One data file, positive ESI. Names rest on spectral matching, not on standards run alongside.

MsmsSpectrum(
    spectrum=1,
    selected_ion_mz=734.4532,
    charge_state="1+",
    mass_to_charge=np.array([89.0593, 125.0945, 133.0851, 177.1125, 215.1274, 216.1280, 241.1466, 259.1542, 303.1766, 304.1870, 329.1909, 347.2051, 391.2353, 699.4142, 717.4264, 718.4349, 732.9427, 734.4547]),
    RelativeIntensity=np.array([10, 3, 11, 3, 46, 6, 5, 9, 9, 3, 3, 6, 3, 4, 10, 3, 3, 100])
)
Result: Ion C33H68NO16+, likely [M+NH4]+ of C33H64O16; structure open. Observed at 249 s.
Ranked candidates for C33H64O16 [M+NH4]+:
- O=C(O)CCCCCCCC(=O)OCCOCCOCCOCCOCCOCCOCCOCCOCCOCCOCCOCCO (in silico), p=0.19
- something else, p=0.81
Fragment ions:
- 89.0593 = C4H9O2+
- 125.0945 = C8H13O+
- 133.0851 = C6H13O3+
- 215.1274 = C11H19O4+
- 259.1542 = C13H23O5+
- 303.1766 = C15H27O6+
- 304.1870 = C18H26NO3+
- 347.2051 = C17H31O7+
- 699.4142 = C33H63O15+ (loss of H2O + NH3)
- 717.4264 = C33H65O16+ (loss of NH3)
- 734.4547 = C33H68NO16+ (precursor)

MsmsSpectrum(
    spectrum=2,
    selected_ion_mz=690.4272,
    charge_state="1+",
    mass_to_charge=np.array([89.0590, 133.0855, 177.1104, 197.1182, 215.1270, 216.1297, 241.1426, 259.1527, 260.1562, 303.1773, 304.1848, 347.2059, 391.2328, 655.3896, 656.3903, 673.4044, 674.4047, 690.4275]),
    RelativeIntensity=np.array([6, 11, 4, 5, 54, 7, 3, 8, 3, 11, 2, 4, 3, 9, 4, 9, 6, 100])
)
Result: Ion C31H64NO15+, likely [M+NH4]+ of C31H60O15; structure open. Observed at 246 s.
Ranked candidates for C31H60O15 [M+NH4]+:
- O=C(O)CCCCCCCC(=O)OCCOCCOCCOCCOCCOCCOCCOCCOCCOCCOCCO (in silico), p=0.19
- something else, p=0.81
Fragment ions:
- 89.0590 = C4H9O2+
- 133.0855 = C6H13O3+
- 177.1104 = C8H17O4+
- 215.1270 = C11H19O4+
- 241.1426 = C13H21O4+
- 259.1527 = C13H23O5+
- 303.1773 = C15H27O6+
- 347.2059 = C17H31O7+
- 655.3896 = C31H59O14+ (loss of H2O + NH3)
- 690.4275 = C31H64NO15+ (precursor)

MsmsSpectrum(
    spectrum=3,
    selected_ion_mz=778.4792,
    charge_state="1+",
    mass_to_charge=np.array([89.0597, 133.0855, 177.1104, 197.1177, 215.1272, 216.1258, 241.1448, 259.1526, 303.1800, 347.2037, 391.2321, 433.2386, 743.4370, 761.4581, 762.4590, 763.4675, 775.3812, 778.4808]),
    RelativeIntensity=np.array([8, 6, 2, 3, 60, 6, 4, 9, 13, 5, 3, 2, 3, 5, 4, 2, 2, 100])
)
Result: Ion C35H72NO17+, likely [M+NH4]+ of C35H68O17; structure open. Observed at 250 s.
Ranked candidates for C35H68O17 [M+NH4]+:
- O=C(O)CCCCCCCC(=O)OCCOCCOCCOCCOCCOCCOCCOCCOCCOCCOCCOCCOCCO (in silico), p=0.20
- something else, p=0.80
Fragment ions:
- 89.0597 = C4H9O2+
- 133.0855 = C6H13O3+
- 177.1104 = C8H17O4+
- 215.1272 = C11H19O4+
- 259.1526 = C13H23O5+
- 303.1800 = C15H27O6+
- 347.2037 = C17H31O7+
- 391.2321 = C19H35O8+
- 743.4370 = C35H67O16+ (loss of H2O + NH3)
- 778.4808 = C35H72NO17+ (precursor)

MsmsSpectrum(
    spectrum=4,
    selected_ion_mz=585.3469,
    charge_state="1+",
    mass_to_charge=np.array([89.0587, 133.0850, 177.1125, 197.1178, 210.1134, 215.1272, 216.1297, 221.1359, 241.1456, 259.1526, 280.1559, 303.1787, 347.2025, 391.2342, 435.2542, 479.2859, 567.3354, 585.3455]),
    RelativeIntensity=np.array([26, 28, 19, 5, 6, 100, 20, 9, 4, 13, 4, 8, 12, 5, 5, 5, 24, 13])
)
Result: Ion C27H53O13+, likely [M+H]+ of C27H52O13; structure open. Observed at 242 s.
Ranked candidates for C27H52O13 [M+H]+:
- O=C(O)CCCCCCCC(=O)OCCOCCOCCOCCOCCOCCOCCOCCOCCO (in silico), p=0.17
- O=C(CCCCCCCC(=O)OCCOCCOCCOCCOCCO)OCCOCCOCCOCCO (in silico), p=0.04
- something else, p=0.79
Fragment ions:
- 89.0587 = C4H9O2+
- 133.0850 = C6H13O3+
- 215.1272 = C11H19O4+
- 221.1359 = C10H21O5+
- 259.1526 = C13H23O5+
- 303.1787 = C15H27O6+
- 347.2025 = C17H31O7+
- 435.2542 = C21H39O9+ (loss of C6H14O4)
- 567.3354 = C27H51O12+ (loss of H2O)
- 585.3455 = C27H53O13+ (precursor)

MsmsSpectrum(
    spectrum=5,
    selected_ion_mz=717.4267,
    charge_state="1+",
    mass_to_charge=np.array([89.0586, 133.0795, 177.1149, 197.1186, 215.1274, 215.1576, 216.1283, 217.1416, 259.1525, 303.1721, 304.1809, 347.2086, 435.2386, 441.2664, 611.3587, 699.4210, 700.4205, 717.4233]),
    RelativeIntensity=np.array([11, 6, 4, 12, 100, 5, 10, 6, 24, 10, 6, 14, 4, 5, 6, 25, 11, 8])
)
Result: Ion C33H65O16+, likely [M+H]+ of C33H64O16; structure open. Observed at 248 s.
Ranked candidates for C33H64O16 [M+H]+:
- O=C(O)CCCCCCCC(=O)OCCOCCOCCOCCOCCOCCOCCOCCOCCOCCOCCOCCO (in silico), p=0.21
- something else, p=0.79
Fragment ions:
- 89.0586 = C4H9O2+
- 215.1274 = C11H19O4+
- 217.1416 = C11H21O4+
- 259.1525 = C13H23O5+
- 303.1721 = C22H23O+
- 441.2664 = C20H41O10+
- 611.3587 = C29H55O13+ (loss of C4H10O3)
- 717.4233 = C33H65O16+ (precursor)

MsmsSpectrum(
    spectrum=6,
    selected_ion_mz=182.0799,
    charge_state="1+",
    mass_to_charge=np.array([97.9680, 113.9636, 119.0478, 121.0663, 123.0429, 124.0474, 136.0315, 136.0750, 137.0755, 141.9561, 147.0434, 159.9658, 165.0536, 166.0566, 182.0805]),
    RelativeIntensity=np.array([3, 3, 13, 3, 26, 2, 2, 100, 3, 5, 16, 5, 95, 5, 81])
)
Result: Tyrosine, C9H11NO3, [M+H]+, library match (level 2). SMILES NC(Cc1ccc(O)cc1)C(=O)O. Class: Organic acids and derivatives > Carboxylic acids and derivatives. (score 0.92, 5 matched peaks). Observed at 36 s.
Fragment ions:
- 119.0478 = C8H7O+ (loss of CH5NO2)
- 123.0429 = C7H7O2+ (loss of C2H5NO)
- 136.0750 = C8H10NO+ (loss of CH2O2)
- 147.0434 = C9H7O2+ (loss of H2O + NH3)
- 165.0536 = C9H9O3+ (loss of NH3)
- 182.0805 = C9H12NO3+ (precursor)

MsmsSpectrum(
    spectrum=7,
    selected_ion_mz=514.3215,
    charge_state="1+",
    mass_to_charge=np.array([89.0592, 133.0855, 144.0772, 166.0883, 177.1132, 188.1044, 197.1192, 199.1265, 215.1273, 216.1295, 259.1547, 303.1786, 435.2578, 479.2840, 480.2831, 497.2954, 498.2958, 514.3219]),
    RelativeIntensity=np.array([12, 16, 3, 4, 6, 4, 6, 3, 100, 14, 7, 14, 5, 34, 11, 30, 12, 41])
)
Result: Ion C23H48NO11+, likely [M+NH4]+ of C23H44O11; structure open. Observed at 235 s.
Ranked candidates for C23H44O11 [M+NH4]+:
- O=C(O)CCCCCCCC(=O)OCCOCCOCCOCCOCCOCCOCCO (in silico), p=0.20
- something else, p=0.80
Fragment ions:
- 89.0592 = C4H9O2+
- 133.0855 = C6H13O3+
- 215.1273 = C11H19O4+
- 435.2578 = C21H39O9+ (loss of C2H9NO2)
- 479.2840 = C23H43O10+ (loss of H2O + NH3)
- 497.2954 = C23H45O11+ (loss of NH3)
- 514.3219 = C23H48NO11+ (precursor)

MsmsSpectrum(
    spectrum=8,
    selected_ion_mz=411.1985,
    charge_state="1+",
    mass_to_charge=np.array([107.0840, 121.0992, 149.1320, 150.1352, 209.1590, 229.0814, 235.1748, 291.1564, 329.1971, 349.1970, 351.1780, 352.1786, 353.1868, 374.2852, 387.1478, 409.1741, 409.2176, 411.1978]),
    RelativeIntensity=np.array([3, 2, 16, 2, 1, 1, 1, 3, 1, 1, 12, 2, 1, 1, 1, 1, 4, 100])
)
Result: Ion C19H32NaO8+, likely [M+Na]+ of C19H32O8; structure open. Likely class: Carboxylic acids and derivatives. Observed at 320 s.
Fragment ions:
- 107.0840 = C8H11+
- 149.1320 = C11H17+
- 349.1970 = C18H30NaO5+ (loss of CH2O3)
- 411.1978 = C19H32NaO8+ (precursor)

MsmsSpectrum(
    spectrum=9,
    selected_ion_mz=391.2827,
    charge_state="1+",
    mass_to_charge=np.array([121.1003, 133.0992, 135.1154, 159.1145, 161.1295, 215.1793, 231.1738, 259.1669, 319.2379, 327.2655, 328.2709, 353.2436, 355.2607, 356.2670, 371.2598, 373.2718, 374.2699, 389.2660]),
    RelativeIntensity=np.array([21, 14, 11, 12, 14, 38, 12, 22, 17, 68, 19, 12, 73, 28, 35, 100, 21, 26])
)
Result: The ion is C24H39O4+. Likely class: Steroids and steroid derivatives. Observed at 297 s.
Fragment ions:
- 121.1003 = C9H13+
- 133.0992 = C10H13+
- 135.1154 = C10H15+
- 215.1793 = C16H23+ (loss of C8H16O4)
- 231.1738 = C16H23O+ (loss of C8H16O3)
- 259.1669 = C17H23O2+ (loss of C7H16O2)
- 319.2379 = C24H31+ (loss of H8O4)
- 327.2655 = C23H35O+ (loss of CH2O2 + H2O)
- 355.2607 = C24H35O2+ (loss of 2 H2O)
- 373.2718 = C24H37O3+ (loss of H2O)

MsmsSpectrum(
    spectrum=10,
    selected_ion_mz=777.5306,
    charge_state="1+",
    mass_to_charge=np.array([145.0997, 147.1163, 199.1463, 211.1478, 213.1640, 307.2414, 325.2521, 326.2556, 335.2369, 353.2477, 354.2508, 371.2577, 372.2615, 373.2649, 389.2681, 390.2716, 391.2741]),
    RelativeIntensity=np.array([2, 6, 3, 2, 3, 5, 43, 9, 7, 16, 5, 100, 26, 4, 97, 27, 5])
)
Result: The ion is C48H73O8+. Likely class: Steroids and steroid derivatives. Observed at 315 s.
Fragment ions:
- 147.1163 = C11H15+
- 307.2414 = C23H31+
- 325.2521 = C23H33O+
- 335.2369 = C24H31O+
- 353.2477 = C24H33O2+
- 371.2577 = C24H35O3+
- 389.2681 = C24H37O4+

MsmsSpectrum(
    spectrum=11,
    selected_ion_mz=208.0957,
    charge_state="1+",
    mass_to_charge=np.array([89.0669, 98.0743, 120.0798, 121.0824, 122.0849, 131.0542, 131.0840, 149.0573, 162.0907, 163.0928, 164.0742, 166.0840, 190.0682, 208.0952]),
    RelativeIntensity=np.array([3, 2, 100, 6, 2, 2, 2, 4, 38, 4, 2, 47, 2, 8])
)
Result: [M+H]+, C11H13NO3, CC(=O)NC(Cc1ccccc1)C(=O)O, N-acetylphenylalanine [level 2] A positional isomer or stereoisomer could give the same spectrum. Belongs to Carboxylic acids and derivatives. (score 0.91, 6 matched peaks). Observed at 174 s.
Fragment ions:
- 120.0798 = C8H10N+ phenylalanine immonium
- 162.0907 = C10H12NO+ (loss of CH2O2)
- 208.0952 = C11H14NO3+ (precursor)

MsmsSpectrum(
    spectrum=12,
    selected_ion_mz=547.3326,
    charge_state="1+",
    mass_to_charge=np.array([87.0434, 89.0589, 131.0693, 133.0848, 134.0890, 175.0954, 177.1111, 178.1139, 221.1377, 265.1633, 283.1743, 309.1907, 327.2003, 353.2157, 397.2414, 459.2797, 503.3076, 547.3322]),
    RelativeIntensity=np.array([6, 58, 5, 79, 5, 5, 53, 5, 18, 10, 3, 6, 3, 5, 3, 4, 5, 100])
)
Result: The ion is C24H51O13+. Observed at 184 s.
Fragment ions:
- 87.0434 = C4H7O2+
- 89.0589 = C4H9O2+
- 131.0693 = C6H11O3+
- 133.0848 = C6H13O3+
- 175.0954 = C8H15O4+
- 177.1111 = C8H17O4+
- 221.1377 = C10H21O5+
- 265.1633 = C12H25O6+
- 309.1907 = C14H29O7+
- 353.2157 = C16H33O8+ (loss of C8H18O5)
- 459.2797 = C20H43O11+ (loss of C4H8O2)
- 547.3322 = C24H51O13+ (precursor)

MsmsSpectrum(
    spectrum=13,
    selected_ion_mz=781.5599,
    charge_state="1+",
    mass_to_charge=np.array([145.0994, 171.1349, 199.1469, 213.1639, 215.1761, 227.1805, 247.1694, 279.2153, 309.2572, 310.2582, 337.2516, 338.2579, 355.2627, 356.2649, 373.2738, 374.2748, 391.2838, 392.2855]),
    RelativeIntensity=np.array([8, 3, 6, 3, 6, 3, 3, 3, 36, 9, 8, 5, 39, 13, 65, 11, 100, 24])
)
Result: The ion is C48H77O8+. Observed at 312 s.
Fragment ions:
- 145.0994 = C11H13+
- 199.1469 = C15H19+
- 309.2572 = C23H33+
- 337.2516 = C24H33O+
- 355.2627 = C24H35O2+
- 373.2738 = C24H37O3+
- 391.2838 = C24H39O4+

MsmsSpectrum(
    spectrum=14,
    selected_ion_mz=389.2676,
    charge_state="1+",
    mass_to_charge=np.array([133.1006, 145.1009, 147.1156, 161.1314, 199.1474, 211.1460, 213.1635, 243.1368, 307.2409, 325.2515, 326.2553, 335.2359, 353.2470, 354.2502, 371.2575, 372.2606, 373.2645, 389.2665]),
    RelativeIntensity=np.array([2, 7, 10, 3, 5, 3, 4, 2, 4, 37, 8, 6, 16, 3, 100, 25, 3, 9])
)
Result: The ion is C24H37O4+. Observed at 316 s.
Fragment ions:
- 145.1009 = C11H13+
- 147.1156 = C11H15+
- 199.1474 = C15H19+ (loss of C9H18O4)
- 213.1635 = C16H21+ (loss of C8H16O4)
- 307.2409 = C23H31+ (loss of CH6O4)
- 325.2515 = C23H33O+ (loss of CH2O2 + H2O)
- 335.2359 = C24H31O+ (loss of 3 H2O)
- 353.2470 = C24H33O2+ (loss of 2 H2O)
- 371.2575 = C24H35O3+ (loss of H2O)
- 389.2665 = C24H37O4+ (precursor)

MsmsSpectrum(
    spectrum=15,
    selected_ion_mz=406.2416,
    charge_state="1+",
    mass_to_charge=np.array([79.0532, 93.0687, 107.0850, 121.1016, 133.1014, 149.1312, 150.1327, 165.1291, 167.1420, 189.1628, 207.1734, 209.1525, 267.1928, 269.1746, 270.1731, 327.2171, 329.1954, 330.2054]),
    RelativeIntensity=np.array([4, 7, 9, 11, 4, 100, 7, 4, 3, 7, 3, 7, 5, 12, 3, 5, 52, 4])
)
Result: Ion C19H36NO8+, likely [M+NH4]+ of C19H32O8; structure open. Likely class: Carboxylic acids and derivatives. Observed at 319 s.
Fragment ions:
- 79.0532 = C6H7+
- 93.0687 = C7H9+
- 107.0850 = C8H11+
- 121.1016 = C9H13+
- 149.1312 = C11H17+
- 189.1628 = C14H21+
- 209.1525 = C13H21O2+ (loss of C6H15NO6)
- 267.1928 = C16H27O3+ (loss of C3H9NO5)
- 269.1746 = C15H25O4+ (loss of C4H11NO4)
- 329.1954 = C17H29O6+ (loss of C2H7NO2)

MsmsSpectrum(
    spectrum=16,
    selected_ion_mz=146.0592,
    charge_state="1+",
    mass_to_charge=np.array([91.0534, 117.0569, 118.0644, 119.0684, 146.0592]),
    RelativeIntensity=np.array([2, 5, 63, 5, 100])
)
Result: The ion is C9H8NO+. Observed at 188 s.
Fragment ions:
- 118.0644 = C8H8N+ (loss of CO)
- 146.0592 = C9H8NO+ (precursor)

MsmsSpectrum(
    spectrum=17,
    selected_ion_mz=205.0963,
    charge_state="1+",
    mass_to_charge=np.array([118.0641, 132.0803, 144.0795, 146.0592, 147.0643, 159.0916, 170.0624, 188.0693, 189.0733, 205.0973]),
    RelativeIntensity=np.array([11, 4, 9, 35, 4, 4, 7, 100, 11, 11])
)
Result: Tryptophan, C11H12N2O2, [M+H]+, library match (level 2). SMILES NC(Cc1c[nH]c2ccccc12)C(=O)O The isomer O=C(O)CNCc1c[nH]c2ccccc12 fits about as well. Observed at 126 s.
Fragment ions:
- 118.0641 = C8H8N+ (loss of C3H5NO2)
- 132.0803 = C9H10N+ (loss of C2H3NO2)
- 144.0795 = C10H10N+ (loss of CH3NO2)
- 146.0592 = C9H8NO+ (loss of C2H5NO)
- 159.0916 = C10H11N2+ (loss of CH2O2)
- 188.0693 = C11H10NO2+ (loss of NH3)
- 205.0973 = C11H13N2O2+ (precursor)

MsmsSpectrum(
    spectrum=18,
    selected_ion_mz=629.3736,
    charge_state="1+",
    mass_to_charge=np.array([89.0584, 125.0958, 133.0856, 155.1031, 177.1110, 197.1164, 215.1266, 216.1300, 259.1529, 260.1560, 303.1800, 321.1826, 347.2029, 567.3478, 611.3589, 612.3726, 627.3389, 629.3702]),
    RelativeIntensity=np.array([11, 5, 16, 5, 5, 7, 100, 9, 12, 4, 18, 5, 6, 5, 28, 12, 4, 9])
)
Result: Ion C29H57O14+, likely [M+H]+ of C29H56O14; structure open. Observed at 244 s.
Ranked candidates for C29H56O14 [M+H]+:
- O=C(O)CCCCCCCC(=O)OCCOCCOCCOCCOCCOCCOCCOCCOCCOCCO (in silico), p=0.20
- something else, p=0.80
Fragment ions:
- 89.0584 = C4H9O2+
- 125.0958 = C8H13O+
- 133.0856 = C6H13O3+
- 177.1110 = C8H17O4+
- 197.1164 = C11H17O3+
- 215.1266 = C11H19O4+
- 259.1529 = C13H23O5+
- 303.1800 = C15H27O6+
- 321.1826 = C22H25O2+
- 347.2029 = C17H31O7+
- 611.3589 = C29H55O13+ (loss of H2O)
- 629.3702 = C29H57O14+ (precursor)

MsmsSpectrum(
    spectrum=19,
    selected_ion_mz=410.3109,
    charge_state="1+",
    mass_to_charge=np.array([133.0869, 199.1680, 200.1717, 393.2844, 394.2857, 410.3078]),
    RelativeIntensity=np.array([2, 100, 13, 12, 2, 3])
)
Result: Ion C20H44NO7+, likely [M+NH4]+ of C20H40O7; structure open. Likely class: Fatty Acyls. Observed at 341 s.
Ranked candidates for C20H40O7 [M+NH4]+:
- CCCCCCCCCC(=O)OCCOCCOCCOCCOCCO, p=0.41
- something else, p=0.59
Fragment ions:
- 199.1680 = C12H23O2+
- 393.2844 = C20H41O7+ (loss of NH3)
- 410.3078 = C20H44NO7+ (precursor)

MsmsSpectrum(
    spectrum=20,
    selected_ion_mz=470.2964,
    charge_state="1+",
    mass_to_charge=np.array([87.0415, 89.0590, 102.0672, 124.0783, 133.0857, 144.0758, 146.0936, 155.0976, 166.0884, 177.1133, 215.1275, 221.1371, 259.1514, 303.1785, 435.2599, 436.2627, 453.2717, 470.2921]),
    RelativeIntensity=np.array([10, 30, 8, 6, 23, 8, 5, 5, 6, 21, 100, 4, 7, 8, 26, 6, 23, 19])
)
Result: The ion is C21H44NO10+. Observed at 233 s.
Fragment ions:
- 89.0590 = C4H9O2+
- 133.0857 = C6H13O3+
- 177.1133 = C11H15NO+•
- 215.1275 = C11H19O4+
- 221.1371 = C10H21O5+
- 470.2921 = C21H44NO10+ (precursor)

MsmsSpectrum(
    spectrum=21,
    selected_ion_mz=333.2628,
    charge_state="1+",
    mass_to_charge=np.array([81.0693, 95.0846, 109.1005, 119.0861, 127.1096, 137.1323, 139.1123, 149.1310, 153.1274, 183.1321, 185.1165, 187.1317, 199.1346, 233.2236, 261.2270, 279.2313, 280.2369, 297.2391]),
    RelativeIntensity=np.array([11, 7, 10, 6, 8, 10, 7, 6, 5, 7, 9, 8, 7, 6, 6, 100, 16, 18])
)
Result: Ion C18H37O5+, likely [M+H]+ of C18H36O5; structure open. Likely class: Fatty Acyls. Observed at 292 s.
Ranked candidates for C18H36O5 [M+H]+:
- 10,11,12-trihydroxyoctadecanoic acid, CCCCCCC(O)C(O)C(O)CCCCCCCCC(=O)O, p=0.09
- 9,11,12-trihydroxyoctadecanoic acid, CCCCCCC(O)C(O)CC(O)CCCCCCCC(=O)O, p=0.04
- 9,10,12-trihydroxyoctadecanoic acid, CCCCCCC(O)CC(O)C(O)CCCCCCCC(=O)O, p=0.04
- Isophloionolic acid, O=C(O)CCCCCCCC(O)C(O)CCCCCCCCO, p=0.03
- something else, p=0.80
Fragment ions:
- 81.0693 = C6H9+
- 95.0846 = C7H11+
- 109.1005 = C8H13+
- 137.1323 = C10H17+ (loss of C8H20O5)
- 149.1310 = C11H17+ (loss of C7H20O5)
- 153.1274 = C10H17O+ (loss of C8H20O4)
- 187.1317 = C10H19O3+ (loss of C8H18O2)
- 233.2236 = C17H29+ (loss of CH8O5)
- 279.2313 = C18H31O2+ (loss of 3 H2O)
- 297.2391 = C18H33O3+ (loss of 2 H2O)

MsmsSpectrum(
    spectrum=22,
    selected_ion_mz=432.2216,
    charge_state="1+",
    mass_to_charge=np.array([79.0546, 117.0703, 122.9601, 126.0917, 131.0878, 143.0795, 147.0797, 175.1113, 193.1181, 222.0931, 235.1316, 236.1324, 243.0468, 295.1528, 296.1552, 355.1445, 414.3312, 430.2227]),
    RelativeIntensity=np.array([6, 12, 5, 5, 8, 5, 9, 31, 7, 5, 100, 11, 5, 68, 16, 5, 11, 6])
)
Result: Ion C20H34NO9+, likely [M+NH4]+ of C20H30O9; structure open. Likely class: Carboxylic acids and derivatives. Observed at 262 s.
Ranked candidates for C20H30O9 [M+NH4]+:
- C=C(CCOC(C)=O)CC1CC(OC(C)=O)C(OC(C)=O)C(CCOC(C)=O)O1, p=0.13
- CC(=O)OC(C)C(OC(C)=O)C(OC(C)=O)C(CCC1CCCC1=O)OC(C)=O (in silico), p=0.03
- something else, p=0.84
Fragment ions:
- 79.0546 = C6H7+
- 117.0703 = C9H9+
- 147.0797 = C10H11O+
- 175.1113 = C12H15O+
- 235.1316 = C14H19O3+ (loss of C6H15NO6)
- 243.0468 = C10H11O7+ (loss of C10H23NO2)
- 295.1528 = C16H23O5+ (loss of C4H11NO4)

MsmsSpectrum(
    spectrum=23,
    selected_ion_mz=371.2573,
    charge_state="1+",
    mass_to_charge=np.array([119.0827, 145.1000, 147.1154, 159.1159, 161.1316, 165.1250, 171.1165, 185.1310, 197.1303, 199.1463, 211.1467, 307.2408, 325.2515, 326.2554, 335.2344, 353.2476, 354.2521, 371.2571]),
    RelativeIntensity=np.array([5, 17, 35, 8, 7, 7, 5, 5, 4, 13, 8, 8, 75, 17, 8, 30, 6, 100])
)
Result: The ion is C24H35O3+. Likely class: Steroids and steroid derivatives. Observed at 316 s.
Fragment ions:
- 145.1000 = C11H13+
- 147.1154 = C11H15+
- 159.1159 = C12H15+
- 161.1316 = C12H17+
- 171.1165 = C13H15+
- 185.1310 = C14H17+ (loss of C10H18O3)
- 197.1303 = C15H17+ (loss of C9H18O3)
- 199.1463 = C15H19+ (loss of C9H16O3)
- 211.1467 = C16H19+ (loss of C8H16O3)
- 307.2408 = C23H31+ (loss of CH2O2 + H2O)
- 325.2515 = C23H33O+ (loss of CH2O2)
- 335.2344 = C24H31O+ (loss of 2 H2O)
- 353.2476 = C24H33O2+ (loss of H2O)
- 371.2571 = C24H35O3+ (precursor)

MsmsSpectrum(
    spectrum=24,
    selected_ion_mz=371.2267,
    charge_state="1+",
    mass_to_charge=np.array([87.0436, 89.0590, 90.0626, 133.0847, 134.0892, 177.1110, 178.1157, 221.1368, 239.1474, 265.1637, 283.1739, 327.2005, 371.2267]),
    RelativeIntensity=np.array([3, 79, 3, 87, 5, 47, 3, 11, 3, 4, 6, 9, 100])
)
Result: The ion is C16H35O9+. Likely class: Organooxygen compounds. Observed at 161 s.
Fragment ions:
- 89.0590 = C4H9O2+
- 133.0847 = C6H13O3+
- 177.1110 = C8H17O4+ (loss of C8H18O5)
- 221.1368 = C10H21O5+ (loss of C6H14O4)
- 265.1637 = C12H25O6+ (loss of C4H10O3)
- 283.1739 = C12H27O7+ (loss of C4H8O2)
- 327.2005 = C14H31O8+ (loss of C2H4O)
- 371.2267 = C16H35O9+ (precursor)

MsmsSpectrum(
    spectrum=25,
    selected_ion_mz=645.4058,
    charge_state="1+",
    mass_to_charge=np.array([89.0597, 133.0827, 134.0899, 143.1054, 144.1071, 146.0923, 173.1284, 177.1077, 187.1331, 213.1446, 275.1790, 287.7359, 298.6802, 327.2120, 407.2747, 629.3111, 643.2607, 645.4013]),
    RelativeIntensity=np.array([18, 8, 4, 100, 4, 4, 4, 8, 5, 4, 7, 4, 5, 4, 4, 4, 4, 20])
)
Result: The ion is C30H61O14+. Observed at 272 s.
Ranked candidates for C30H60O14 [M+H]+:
- CCCCCC(=O)OCCOCCOCCOCCOCCOCCOCCOCCOCCOCCOCCOCCO, p=0.14
- something else, p=0.86
Fragment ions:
- 89.0597 = C4H9O2+
- 143.1054 = C8H15O2+
- 275.1790 = C21H23+
- 645.4013 = C30H61O14+ (precursor)

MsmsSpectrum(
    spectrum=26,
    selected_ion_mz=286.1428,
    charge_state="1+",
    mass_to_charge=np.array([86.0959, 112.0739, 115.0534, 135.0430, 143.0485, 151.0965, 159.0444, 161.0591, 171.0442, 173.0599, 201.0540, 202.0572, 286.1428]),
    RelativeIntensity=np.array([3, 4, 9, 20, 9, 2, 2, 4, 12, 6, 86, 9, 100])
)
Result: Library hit: Piperine; C17H19NO3; [M+H]+; N1(C(=O)C=CC=Cc2ccc3c(c2)OCO3)CCCCC1. Regioisomers cannot be ruled out by MS2. (Alkaloids and derivatives). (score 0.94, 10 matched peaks). Observed at 304 s.
Fragment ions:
- 86.0959 = C5H12N+
- 112.0739 = C6H10NO+ (loss of C11H10O2)
- 115.0534 = C9H7+ (loss of C8H13NO3)
- 135.0430 = C8H7O2+ (loss of C9H13NO)
- 143.0485 = C10H7O+ (loss of C7H13NO2)
- 171.0442 = C11H7O2+ (loss of C6H13NO)
- 173.0599 = C11H9O2+ (loss of C6H11NO)
- 201.0540 = C12H9O3+ (loss of C5H11N)
- 286.1428 = C17H20NO3+ (precursor)

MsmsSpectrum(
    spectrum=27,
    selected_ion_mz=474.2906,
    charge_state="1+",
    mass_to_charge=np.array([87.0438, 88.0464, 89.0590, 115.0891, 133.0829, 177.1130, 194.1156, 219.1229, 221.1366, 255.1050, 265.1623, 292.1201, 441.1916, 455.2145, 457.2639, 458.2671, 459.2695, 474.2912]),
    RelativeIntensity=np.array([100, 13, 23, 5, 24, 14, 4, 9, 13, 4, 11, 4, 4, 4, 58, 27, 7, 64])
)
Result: Ion C20H44NO11+, likely [M+NH4]+ of C20H40O11; structure open. Likely class: Organooxygen compounds. Observed at 190 s.
Ranked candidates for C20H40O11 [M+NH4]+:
- CC(=O)OCCOCCOCCOCCOCCOCCOCCOCCOCCO (in silico), p=0.20
- something else, p=0.80
Fragment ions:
- 87.0438 = C4H7O2+
- 89.0590 = C4H9O2+
- 177.1130 = C11H15NO+•
- 219.1229 = C10H19O5+
- 221.1366 = C10H21O5+
- 255.1050 = C9H19O8+
- 265.1623 = C12H25O6+
- 457.2639 = C20H41O11+ (loss of NH3)
- 474.2912 = C20H44NO11+ (precursor)

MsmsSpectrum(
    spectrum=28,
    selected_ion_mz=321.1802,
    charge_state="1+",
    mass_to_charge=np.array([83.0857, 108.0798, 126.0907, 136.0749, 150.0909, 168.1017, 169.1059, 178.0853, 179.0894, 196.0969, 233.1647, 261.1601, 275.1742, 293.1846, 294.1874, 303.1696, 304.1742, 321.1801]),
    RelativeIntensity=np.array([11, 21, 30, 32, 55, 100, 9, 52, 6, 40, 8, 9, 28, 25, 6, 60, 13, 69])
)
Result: The ion is C17H25N2O4+. Observed at 218 s.
Fragment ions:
- 83.0857 = C6H11+
- 108.0798 = C7H10N+
- 126.0907 = C7H12NO+ (loss of C10H13NO3)
- 136.0749 = C8H10NO+ (loss of C9H15NO3)
- 150.0909 = C9H12NO+ (loss of C8H13NO3)
- 168.1017 = C9H14NO2+ (loss of C8H11NO2)
- 178.0853 = C10H12NO2+ (loss of C7H13NO2)
- 196.0969 = C10H14NO3+ (loss of C7H11NO)
- 233.1647 = C14H21N2O+ (loss of C3H4O3)
- 275.1742 = C16H23N2O2+ (loss of CH2O2)
- 293.1846 = C16H25N2O3+ (loss of CO)
- 303.1696 = C17H23N2O3+ (loss of H2O)
- 321.1801 = C17H25N2O4+ (precursor)

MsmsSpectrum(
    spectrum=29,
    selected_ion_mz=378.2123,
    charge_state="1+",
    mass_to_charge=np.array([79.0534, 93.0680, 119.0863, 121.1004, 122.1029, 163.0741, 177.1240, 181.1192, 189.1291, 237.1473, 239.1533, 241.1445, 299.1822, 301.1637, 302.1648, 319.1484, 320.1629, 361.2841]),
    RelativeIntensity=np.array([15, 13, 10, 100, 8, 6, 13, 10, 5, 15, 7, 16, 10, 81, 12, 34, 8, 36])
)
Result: Ion C17H32NO8+, likely [M+NH4]+ of C17H28O8; structure open. Observed at 284 s.
Fragment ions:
- 79.0534 = C6H7+
- 121.1004 = C9H13+
- 163.0741 = C10H11O2+
- 237.1473 = C14H21O3+ (loss of C3H11NO5)
- 241.1445 = C16H19NO+•
- 299.1822 = C16H27O5+ (loss of CH5NO3)
- 301.1637 = C15H25O6+ (loss of C2H7NO2)

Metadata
Species: Homo sapiens
Mass spectrometer: maXis impact HD
Preparation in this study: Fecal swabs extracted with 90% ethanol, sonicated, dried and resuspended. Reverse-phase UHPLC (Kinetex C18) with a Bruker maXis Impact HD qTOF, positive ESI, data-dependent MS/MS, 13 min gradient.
Extract: 90% ethanol-water
Method: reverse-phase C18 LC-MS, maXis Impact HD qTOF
Material: stool (fecal swab)
Study: American Gut Phase 1 - Metabolomics
MassIVE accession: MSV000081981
